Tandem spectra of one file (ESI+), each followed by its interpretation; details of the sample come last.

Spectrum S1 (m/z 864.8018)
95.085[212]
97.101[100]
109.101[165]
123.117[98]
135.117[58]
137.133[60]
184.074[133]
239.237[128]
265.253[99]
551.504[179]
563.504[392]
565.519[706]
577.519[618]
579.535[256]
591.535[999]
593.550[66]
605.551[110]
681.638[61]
triacylglycerol; TG 51:1; C54H102O6; [M+NH4]+. Elutes at 71.7 min.

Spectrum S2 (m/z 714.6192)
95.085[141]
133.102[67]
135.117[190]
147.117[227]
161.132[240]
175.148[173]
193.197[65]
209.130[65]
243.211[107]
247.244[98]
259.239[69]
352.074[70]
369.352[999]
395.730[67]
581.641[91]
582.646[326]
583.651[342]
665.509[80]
[M+NH4]+ of CE 22:6, C49H76O2 (rule-based lipid annotation). Elutes at 71.8 min.

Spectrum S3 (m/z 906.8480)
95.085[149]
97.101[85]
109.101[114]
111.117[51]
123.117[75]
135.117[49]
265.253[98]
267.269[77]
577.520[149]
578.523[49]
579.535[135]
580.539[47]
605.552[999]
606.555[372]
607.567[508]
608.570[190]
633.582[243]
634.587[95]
[M+NH4]+ of TG 54:1, C57H108O6 (rule-based lipid annotation). Sum composition; the individual chains are not resolved. Elutes at 72.7 min.

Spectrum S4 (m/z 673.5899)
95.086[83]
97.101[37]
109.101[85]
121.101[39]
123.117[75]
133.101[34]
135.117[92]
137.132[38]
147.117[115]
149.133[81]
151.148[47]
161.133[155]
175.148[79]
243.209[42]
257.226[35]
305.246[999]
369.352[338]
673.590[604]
C45H78NaO2+; most likely C45H78O2 as [M+Na]+. No structure assigned. Class: Steroids and steroid derivatives. Confidence 0.95. Elutes at 73.5 min.

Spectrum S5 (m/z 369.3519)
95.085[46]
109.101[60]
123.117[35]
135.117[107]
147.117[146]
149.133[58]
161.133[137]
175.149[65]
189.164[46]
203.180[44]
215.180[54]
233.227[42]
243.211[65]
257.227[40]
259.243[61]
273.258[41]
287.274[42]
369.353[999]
Ion formula C27H45+; adduct and structure open. Class: Steroids and steroid derivatives. Confidence 1.00. Elutes at 73.6 min.

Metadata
Species: Homo sapiens
Instrument: LTQ Orbitrap Velos
Time: 12 h
Method: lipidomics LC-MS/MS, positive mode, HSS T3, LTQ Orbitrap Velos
Treatment: mock infection (no virus)
Material: primary lung fibroblasts
Study: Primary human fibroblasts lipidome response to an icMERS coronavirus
